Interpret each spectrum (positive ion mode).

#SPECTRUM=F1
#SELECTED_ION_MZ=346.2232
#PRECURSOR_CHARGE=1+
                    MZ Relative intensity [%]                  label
               77.0059                      3
               85.0286                      3
               94.0323                      2
               99.0442                    100              C5H7O2+
              107.0260                      9
              117.0548                     34              C5H9O3+
              151.0523                      5
              189.1131                      2
              195.0787                      5
              229.1437                      2
              287.1495                      5 C14H23O6+ (C3H9N lost)
              346.2263                     27 C17H32NO6+ (precursor)
Interpretation: The ion is C17H32NO6+. Confidence 0.98. RT = 341 s

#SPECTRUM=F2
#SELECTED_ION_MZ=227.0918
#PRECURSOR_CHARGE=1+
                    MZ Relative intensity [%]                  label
               91.0543                      2
               93.0700                      5                C7H9+
               95.0493                     11               C6H7O+
              103.0391                      2
              107.0857                      5               C8H11+
              109.0649                      3
              121.0650                     19               C8H9O+
              121.1013                      5               C9H13+
              123.0442                     18              C7H7O2+
              133.1013                      3
              135.0806                      4 C9H11O+ (C2H4O4 lost)
              135.1169                      4
              137.0599                      2
              149.0599                    100 C9H9O2+ (C2H6O3 lost)
              149.0960                      5 C10H13O+ (CH2O4 lost)
              149.1327                      3
              153.0912                      2
              163.1119                      2
              167.0705                     46 C9H11O3+ (C2H4O2 lost)
              167.1069                      3
              181.1224                      2
              195.1019                      2
              209.1172                      3
              209.1535                      2
Interpretation: Likely formula C11H14O5 ([M+H]+, ion C11H15O5+). Confidence 0.97. RT = 351 s

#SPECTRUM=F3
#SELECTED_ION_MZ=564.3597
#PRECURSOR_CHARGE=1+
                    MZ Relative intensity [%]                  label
               83.0494                      7               C5H7O+
               85.0649                      6               C5H9O+
               87.0443                     42              C4H7O2+
               89.0599                     95              C4H9O2+
               95.0492                      7               C6H7O+
               97.0650                      9               C6H9O+
               99.0442                     51              C5H7O2+
              101.0599                     20              C5H9O2+
              103.0756                     19             C5H11O2+
              111.0442                      8              C6H7O2+
              113.0599                     18              C6H9O2+
              115.0756                      7             C6H11O2+
              117.0549                      6              C5H9O3+
              125.0600                     29              C7H9O2+
              129.0550                      5              C6H9O3+
              131.0706                     12             C6H11O3+
              133.0862                     48
              137.0598                      6              C8H9O2+
              143.0706                    100             C7H11O3+
              147.1016                      6             C7H15O3+
              155.0706                      7             C8H11O3+
              175.0968                      6             C8H15O4+
              177.1125                     10             C8H17O4+
              231.1225                      6            C11H19O5+
              275.1494                      8            C13H23O6+
              436.2552                      9
              451.2547                     32           C21H39O10+
              564.3657                     22 C24H54NO13+ (precursor)
Interpretation: Likely formula C24H50O13 ([M+NH4]+, ion C24H54NO13+). Class: Organooxygen compounds. Confidence 0.93. RT = 352 s.
Structure candidates for C24H50O13 [M+NH4]+, most likely first: dodecaethylene glycol, OCCOCCOCCOCCOCCOCCOCCOCCOCCOCCOCCOCCO: 0.20; not listed: 0.80

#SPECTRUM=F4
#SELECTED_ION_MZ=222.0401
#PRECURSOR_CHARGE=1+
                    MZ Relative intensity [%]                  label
               79.0182                      7               C5H3O+
               92.0495                      9               C6H6N+
               95.0493                     11
              103.0579                     22
              104.0496                      7               C7H6N+
              105.0339                      7               C7H5O+
              117.0211                     18
              120.0446                    100              C7H6NO+
              121.0649                     12
              131.0494                      6  C9H7O+ (CHNO4 lost)
              133.0285                      7 C8H5O2+ (C2H3NO3 lost)
              145.0161                      9
              148.0397                     16 C8H6NO2+ (C2H2O3 lost)
              148.0753                     19
              159.0079                     20
              161.0106                     10
              161.0234                     14 C9H5O3+ (CH3NO2 lost)
              162.0545                     54
              162.0898                     15
              163.0261                      7
              176.1051                     11
              177.0183                      7 C9H5O4+ (CH3NO lost)
              181.0716                     13
              190.0499                     18
              190.0858                     15
              204.0295                     18 C10H6NO4+ (H2O lost)
              204.1003                      9
              222.0389                     27 C10H8NO5+ (precursor)
Interpretation: The ion is C10H8NO5+. Confidence 0.95. RT = 367 s

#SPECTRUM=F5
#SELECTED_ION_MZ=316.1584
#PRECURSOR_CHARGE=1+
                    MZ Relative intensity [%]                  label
               83.0494                      9               C5H7O+
               91.0543                     11                C7H7+
               99.0443                     13              C5H7O2+
              105.0701                     15                C8H9+
              107.0493                     10               C7H7O+
              117.0550                     13              C5H9O3+
              117.0699                      8                C9H9+
              119.0857                     36               C9H11+
              127.0756                     32             C7H11O2+
              129.0706                      8               C10H9+
              133.1014                     26
              143.0859                     18              C11H11+
              147.0807                     50             C10H11O+
              161.0964                    100             C11H13O+
              171.0806                     11             C12H11O+
              179.1069                     17            C11H15O2+
              189.0913                     77            C12H13O2+
              193.1226                     27            C12H17O2+
              207.1019                     28            C12H15O3+
              221.1176                     20 C13H17O3+ (C2H9NOS lost)
              239.1286                     12 C13H19O4+ (C2H7NS lost)
              242.1953                     10
              255.2151                     12
              271.1004                      8 C13H19O4S+ (C2H7N lost)
              281.1387                      9
              284.1974                      9
              299.1301                     26
              316.1569                     15 C15H26NO4S+ (precursor)
Interpretation: Level 4: C15H26NO4S+. RT = 371 s

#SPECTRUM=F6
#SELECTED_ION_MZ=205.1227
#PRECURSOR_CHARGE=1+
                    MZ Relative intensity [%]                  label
               87.0442                      2
               91.0543                      7 C7H7+ benzyl/tropylium
              101.0598                      2
              105.0701                      6                C8H9+
              107.0493                     37 C7H7O+ (C6H10O lost)
              117.0700                     25  C9H9+ (C4H8O2 lost)
              119.0857                     13 C9H11+ (C4H6O2 lost)
              131.0857                     11 C10H11+ (C3H6O2 lost)
              135.0808                      3
              145.0650                      5 C10H9O+ (C3H8O lost)
              145.1013                      9 C11H13+ (C2H4O2 lost)
              147.0806                      2
              159.0815                      3
              159.1171                     70 C12H15+ (CH2O2 lost)
              163.0755                    100 C10H11O2+ (C3H6 lost)
              163.1115                      2
              164.0702                      3
              177.0912                     12 C11H13O2+ (C2H4 lost)
              187.0753                      2
              187.1119                      2
              205.1225                     22 C13H17O2+ (precursor)
Interpretation: C13H18O3, seen as [M+H-H2O]+; assigned to 2-Hydroxyibuprofen, CC(C(=O)O)c1ccc(CC(C)(C)O)cc1. Class: Phenylpropanoic acids. Confidence 0.92. RT = 372 s.
Structure candidates for C13H18O3 [M+H-H2O]+, most likely first: 2-Hydroxyibuprofen, CC(C(=O)O)c1ccc(CC(C)(C)O)cc1: 0.92; 1-Hydroxyibuprofen, CC(C(=O)O)c1ccc(C(O)C(C)C)cc1: 0.03; not listed: 0.05

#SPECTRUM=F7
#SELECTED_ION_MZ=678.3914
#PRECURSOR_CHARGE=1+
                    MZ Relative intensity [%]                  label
               87.0443                     54              C4H7O2+
               89.0599                     43              C4H9O2+
               99.0442                     26              C5H7O2+
              101.0599                      9              C5H9O2+
              103.0392                      3
              103.0755                     10             C5H11O2+
              115.0757                      6             C6H11O2+
              117.0548                    100              C5H9O3+
              117.0911                      2
              129.0547                      2
              131.0705                     24             C6H11O3+
              133.0861                     24
              147.1019                      6             C7H15O3+
              161.0813                     11             C7H13O4+
              175.0970                      5             C8H15O4+
              177.1127                      5             C8H17O4+
              191.1274                      3
              678.3981                      3 C29H60NO16+ (precursor)
Interpretation: Likely formula C29H56O16 ([M+NH4]+, ion C29H60NO16+). Class: Carboxylic acids and derivatives. Confidence 0.96. RT = 377 s.
Structure candidates for C29H56O16 [M+NH4]+, most likely first: COC(=O)CCOCCOCCOCCOCCOCCOCCOCCOCCOCCOCCOCCOCC(=O)OC: 0.37; COC(=O)CCOCCOCCOCCOCCOCCOCCOCCOCCOCCOCCOCCOCCC(=O)O: 0.25; CC(=O)OCCOCCOCCOCCOCCOCCOCCOCCOCCOCCOCCOCCOCCC(=O)O: 0.07; COC(=O)COCCOCCOCCOCCOCCOCCOCCOCCOCCOCCOCCOCCOC(C)=O: 0.04; not listed: 0.27

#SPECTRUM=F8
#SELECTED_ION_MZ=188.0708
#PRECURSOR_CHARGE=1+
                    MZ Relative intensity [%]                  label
              109.1014                      3
              127.1119                      8
              128.0495                      3 C9H6N+ (C2H4O2 lost)
              146.0602                     58 C9H8NO+ (C2H2O lost)
              147.0443                      2
              160.0757                      6  C10H10NO+ (CO lost)
              170.1542                      4
              171.1382                     14
              174.0552                     25 C10H8NO2+ (CH2 lost)
              188.0708                    100 C11H10NO2+ (precursor)
Interpretation: The ion is C11H10NO2+. Confidence 1.00. RT = 393 s

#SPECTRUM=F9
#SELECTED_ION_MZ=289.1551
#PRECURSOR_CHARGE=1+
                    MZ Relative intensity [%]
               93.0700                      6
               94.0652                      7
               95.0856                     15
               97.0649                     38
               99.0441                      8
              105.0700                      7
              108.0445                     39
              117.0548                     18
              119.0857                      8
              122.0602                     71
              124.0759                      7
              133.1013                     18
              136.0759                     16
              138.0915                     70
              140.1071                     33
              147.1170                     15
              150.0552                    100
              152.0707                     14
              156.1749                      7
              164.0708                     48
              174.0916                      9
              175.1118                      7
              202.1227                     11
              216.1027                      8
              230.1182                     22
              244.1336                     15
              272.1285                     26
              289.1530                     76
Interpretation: Unknown. RT = 403 s

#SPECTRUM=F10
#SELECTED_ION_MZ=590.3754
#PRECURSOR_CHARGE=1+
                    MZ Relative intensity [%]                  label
               87.0443                     30              C4H7O2+
               89.0599                     52              C4H9O2+
               97.0651                      4               C6H9O+
              103.0392                     16              C4H7O3+
              103.0756                      3
              117.0548                      8              C5H9O3+
              117.0914                      4
              131.0706                      5             C6H11O3+
              133.0862                     33
              159.1019                    100             C8H15O3+
              163.0972                      3
              174.1858                      7            C10H24NO+
              175.0968                      2
              177.1126                      9             C8H17O4+
              203.1281                      3
              247.1554                      2
              291.1824                      3
              573.3489                      2
Interpretation: Likely formula C26H52O13 ([M+NH4]+, ion C26H56NO13+). Class: Carboxylic acids and derivatives. Confidence 0.98. RT = 412 s.
Structure candidates for C26H52O13 [M+NH4]+, most likely first: CCCCOC(=O)COCCOCCOCCOCCOCCOCCOCCOCCOCCOCCO (in silico): 0.14; not listed: 0.86

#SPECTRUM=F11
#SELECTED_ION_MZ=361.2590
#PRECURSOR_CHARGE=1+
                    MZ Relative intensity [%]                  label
               81.0702                     45                C6H9+
               83.0858                     28               C6H11+
               91.0544                     20                C7H7+
               93.0701                     29                C7H9+
               95.0493                     20               C6H7O+
               95.0857                     33               C7H11+
              105.0701                     23                C8H9+
              107.0857                     39               C8H11+
              109.1014                     24               C8H13+
              111.0806                     23              C7H11O+
              119.0858                     24               C9H11+
              121.1014                     43               C9H13+
              125.0963                    100              C8H13O+
              131.0858                     20              C10H11+
              133.1014                     24
              145.1014                     23              C11H13+
              147.1171                     32              C11H15+
              149.0964                     28             C10H13O+
              159.1172                     21              C12H15+
              163.1121                     18             C11H15O+
              165.1277                     24             C11H17O+
              257.1904                     19             C18H25O+
              275.2011                     95 C18H27O2+ (CH10O4 lost)
              293.2116                     32 C18H29O3+ (CH8O3 lost)
              301.1548                     26
              307.2275                     58 C19H31O3+ (3 H2O lost)
              325.2384                     22 C19H33O4+ (2 H2O lost)
              329.1494                     26
Interpretation: Likely formula C19H36O6 ([M+H]+, ion C19H37O6+). Class: Fatty Acyls. Confidence 0.99. RT = 412 s

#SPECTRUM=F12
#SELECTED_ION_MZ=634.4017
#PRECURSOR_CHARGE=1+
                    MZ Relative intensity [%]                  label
               87.0443                     26              C4H7O2+
               89.0599                     42              C4H9O2+
               97.0650                      4               C6H9O+
              103.0391                     15              C4H7O3+
              117.0912                      3
              131.0705                      3
              133.0861                     29
              151.1120                      2
              159.1019                    100             C8H15O3+
              163.0968                      3
              177.1124                      8             C8H17O4+
              203.1279                      3
              252.0872                      3
              291.1810                      2
Interpretation: Likely formula C28H56O14 ([M+NH4]+, ion C28H60NO14+). Class: Carboxylic acids and derivatives. Confidence 0.99. RT = 415 s.
Structure candidates for C28H56O14 [M+NH4]+, most likely first: CCCCOC(=O)COCCOCCOCCOCCOCCOCCOCCOCCOCCOCCOCCO (in silico): 0.14; CC(C)(C)OC(=O)COCCOCCOCCOCCOCCOCCOCCOCCOCCOCCOCCO: 0.04; not listed: 0.82

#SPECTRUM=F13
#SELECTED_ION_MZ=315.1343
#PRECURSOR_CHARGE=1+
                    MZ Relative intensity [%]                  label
               79.0545                      5                C6H7+
               81.0701                      6                C6H9+
               93.0700                      5                C7H9+
               95.0856                      5               C7H11+
              101.0599                      5              C5H9O2+
              105.0699                      5                C8H9+
              129.0549                      6              C6H9O3+
              131.0856                      6              C10H11+
              145.1013                      6              C11H13+
              159.1170                      5              C12H15+
              169.1011                      6              C13H13+
              173.0962                      5             C12H13O+
              187.1118                      8             C13H15O+
              191.1069                      5            C12H15O2+
              203.1434                     31             C14H19O+
              205.1225                      5            C13H17O2+
              213.1030                      9           C13H13N2O+
              215.1072                      7            C14H15O2+
              226.0739                     24         C13H10N2O2+•
              227.0848                      5
              227.1183                     11 C14H15N2O+ (C3H4O3 lost)
              229.0979                     19 C13H13N2O2+ (C4H6O2 lost)
              240.0893                     14         C14H12N2O2+•
              241.0976                    100 C14H13N2O2+ (C3H6O2 lost)
              247.1335                      5 C15H19O3+ (C2N2O lost)
              255.1132                     69 C15H15N2O2+ (C2H4O2 lost)
              283.1081                     83 C16H15N2O3+ (CH4O lost)
              315.1318                      9 C17H19N2O4+ (precursor)
Interpretation: The ion is C17H19N2O4+. Confidence 1.00. RT = 416 s

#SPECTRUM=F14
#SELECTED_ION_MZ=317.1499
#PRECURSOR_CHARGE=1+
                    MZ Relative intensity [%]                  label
              138.0914                      2
              212.1073                      5            C14H14NO+
              214.1245                      2
              228.0880                      3
              229.1340                     17 C14H17N2O+ (C3H4O3 lost)
              240.1023                      4 C15H14NO2+ (C2H7NO2 lost)
              243.1133                     12 C14H15N2O2+ (C3H6O2 lost)
              257.1288                    100 C15H17N2O2+ (C2H4O2 lost)
              285.1237                     56 C16H17N2O3+ (CH4O lost)
              317.1496                      9 C17H21N2O4+ (precursor)
Interpretation: The ion is C17H21N2O4+. Confidence 0.99. RT = 417 s

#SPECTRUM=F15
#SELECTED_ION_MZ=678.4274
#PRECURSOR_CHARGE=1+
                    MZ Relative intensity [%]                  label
               87.0443                     28              C4H7O2+
               89.0599                     50              C4H9O2+
               97.0649                      5               C6H9O+
               99.0443                      2
              103.0392                     15              C4H7O3+
              107.0705                      2
              117.0546                      4              C5H9O3+
              117.0913                      3
              131.0702                      4
              133.0862                     32
              159.1019                    100             C8H15O3+
              175.0963                      2
              177.1126                      9             C8H17O4+
              180.1023                      3
              203.1283                      3
              235.1184                      3
              257.1284                      4
              317.1492                      2
Interpretation: Likely formula C30H60O15 ([M+NH4]+, ion C30H64NO15+). Class: Carboxylic acids and derivatives. Confidence 0.99. RT = 421 s

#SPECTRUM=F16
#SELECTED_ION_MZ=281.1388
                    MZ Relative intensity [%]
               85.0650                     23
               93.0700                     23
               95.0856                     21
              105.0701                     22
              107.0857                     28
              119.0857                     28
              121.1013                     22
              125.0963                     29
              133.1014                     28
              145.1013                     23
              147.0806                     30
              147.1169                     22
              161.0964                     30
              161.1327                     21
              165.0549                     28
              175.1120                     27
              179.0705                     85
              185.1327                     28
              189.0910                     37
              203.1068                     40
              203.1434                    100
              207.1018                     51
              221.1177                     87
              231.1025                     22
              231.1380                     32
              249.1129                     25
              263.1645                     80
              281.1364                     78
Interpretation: Not annotated. RT = 430 s

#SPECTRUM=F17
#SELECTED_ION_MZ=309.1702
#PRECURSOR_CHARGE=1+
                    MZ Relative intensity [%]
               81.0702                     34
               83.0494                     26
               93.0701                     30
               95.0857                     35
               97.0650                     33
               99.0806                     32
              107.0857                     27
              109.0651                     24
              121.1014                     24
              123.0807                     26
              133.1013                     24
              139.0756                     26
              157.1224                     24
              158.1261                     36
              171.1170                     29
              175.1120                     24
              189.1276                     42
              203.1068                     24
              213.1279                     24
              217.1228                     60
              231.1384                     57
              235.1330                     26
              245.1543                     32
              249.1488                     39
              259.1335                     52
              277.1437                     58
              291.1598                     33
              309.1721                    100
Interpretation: Not annotated. RT = 439 s

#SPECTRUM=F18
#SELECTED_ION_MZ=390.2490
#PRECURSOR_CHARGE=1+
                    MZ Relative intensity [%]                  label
               87.0443                      5              C4H7O2+
               89.0599                     56              C4H9O2+
               91.0542                      4                C7H7+
              105.0701                      3
              107.0857                     15               C8H11+
              109.0650                      3
              117.0701                      3
              133.0653                      4               C9H9O+
              133.0861                     35
              135.0806                    100              C9H11O+
              161.0963                     10             C11H13O+
              163.1119                      2
              177.1127                      8             C8H17O4+
              179.1069                     43            C11H15O2+
              181.1225                      2
              223.1332                     11
              373.2228                     17 C19H33O7+ (NH3 lost)
Interpretation: Likely formula C19H32O7 ([M+NH4]+, ion C19H36NO7+). Confidence 0.93. RT = 440 s.
Structure candidates for C19H32O7 [M+NH4]+, most likely first: Cc1ccc(OCCOCCOCCOCCOCCOCCO)cc1 (in silico): 0.10; Cc1cccc(OCCOCCOCCOCCOCCOCCO)c1 (in silico): 0.03; not listed: 0.87

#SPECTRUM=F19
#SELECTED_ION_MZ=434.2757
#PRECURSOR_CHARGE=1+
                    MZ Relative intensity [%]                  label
               87.0443                      6              C4H7O2+
               89.0599                     56              C4H9O2+
               91.0543                      4                C7H7+
              105.0700                      4
              107.0857                     16               C8H11+
              109.0651                      3
              117.0700                      3
              133.0652                      5               C9H9O+
              133.0862                     38
              135.0807                    100              C9H11O+
              161.0964                     10             C11H13O+
              163.1119                      3
              177.1128                     10             C8H17O4+
              179.1069                     40            C11H15O2+
              181.1223                      2
              205.1226                      2
              223.1333                     14            C13H19O3+
              417.2490                     12 C21H37O8+ (NH3 lost)
Interpretation: Likely formula C21H36O8 ([M+NH4]+, ion C21H40NO8+). Confidence 0.92. RT = 447 s

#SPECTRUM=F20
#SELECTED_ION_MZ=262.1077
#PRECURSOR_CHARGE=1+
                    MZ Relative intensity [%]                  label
               75.0444                     64              C3H7O2+
              146.0601                      7              C9H8NO+
              161.0600                      2
              174.0551                      6 C10H8NO2+ (C4H8O2 lost)
              185.1178                      2
              188.0708                     24 C11H10NO2+ (C3H6O2 lost)
              202.0856                      3
              202.1218                      3
              220.0973                    100 C12H14NO3+ (C2H2O lost)
              221.1179                      3
              248.0922                     10 C13H14NO4+ (CH2 lost)
              262.1079                     81 C14H16NO4+ (precursor)
Interpretation: The ion is C14H16NO4+. Confidence 0.99. RT = 470 s

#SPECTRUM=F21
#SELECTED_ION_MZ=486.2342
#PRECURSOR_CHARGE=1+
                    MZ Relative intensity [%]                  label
               81.0701                      3
               85.0286                     23              C4H5O2+
               87.0443                      4              C4H7O2+
               89.0599                      4
               95.0129                      6              C5H3O2+
               99.0442                      4
              113.0235                     23              C5H5O3+
              115.0756                      4
              117.0547                      6              C5H9O3+
              123.0078                      3
              127.0393                      4              C6H7O3+
              131.0341                     24              C5H7O4+
              141.0914                      5             C8H13O2+
              145.0499                      5              C6H9O4+
              151.0756                    100             C9H11O2+
              155.0341                     71              C7H7O4+
              159.0291                      7              C6H7O5+
              173.0448                     40              C7H9O5+
              175.0756                     15            C11H11O2+
              191.0556                      4             C7H11O6+
              203.1073                      3
              217.0861                      3
              229.1227                      6            C15H17O2+
              238.1653                      2
              247.1333                     56            C15H19O3+
              261.1491                      4            C16H21O3+
              279.1595                     31            C16H23O4+
              305.1024                     10
Interpretation: Likely formula C23H32O10 ([M+NH4]+, ion C23H36NO10+). Class: Organooxygen compounds. Confidence 1.00. RT = 473 s.
Structure candidates for C23H32O10 [M+NH4]+, most likely first: COC(=O)CCC1(C)CCc2cc(OC3OC(C(=O)OC)C(O)C(O)C3O)c(C)c(C)c2O1 (in silico): 0.10; not listed: 0.90

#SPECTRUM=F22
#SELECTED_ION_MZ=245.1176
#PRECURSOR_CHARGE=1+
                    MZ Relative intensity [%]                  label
               81.0702                      9                C6H9+
               93.0701                     11                C7H9+
               95.0493                      6               C6H7O+
               95.0856                     11               C7H11+
              107.0857                     10               C8H11+
              119.0857                      7               C9H11+
              135.1169                     10
              143.0858                     10              C11H11+
              151.0757                     14 C9H11O2+ (C6H6O lost)
              157.1015                     13 C12H13+ (C3H4O3 lost)
              171.0803                      8 C12H11O+ (C3H6O2 lost)
              171.1169                     13 C13H15+ (C2H2O3 lost)
              175.0757                      8 C11H11O2+ (C4H6O lost)
              175.1119                     10 C12H15O+ (C3H2O2 lost)
              181.1016                      7 C14H13+ (CH2O2 + H2O lost)
              185.0954                     18
              185.1321                     10
              186.1160                      7
              189.0909                      8 C12H13O2+ (C3H4O lost)
              199.1121                     23 C14H15O+ (CH2O2 lost)
              199.1484                      6
              203.1068                     28 C13H15O2+ (C2H2O lost)
              212.0837                      7           C14H12O2+•
              213.1049                      8
              217.1230                     21  C14H17O2+ (CO lost)
              227.1071                     51 C15H15O2+ (H2O lost)
              227.1415                      7
              245.1189                    100 C15H17O3+ (precursor)
Interpretation: The ion is C15H17O3+. Confidence 1.00. RT = 489 s

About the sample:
Source given for the study: environmental samples
Mass spectrometer: Q Exactive
Material: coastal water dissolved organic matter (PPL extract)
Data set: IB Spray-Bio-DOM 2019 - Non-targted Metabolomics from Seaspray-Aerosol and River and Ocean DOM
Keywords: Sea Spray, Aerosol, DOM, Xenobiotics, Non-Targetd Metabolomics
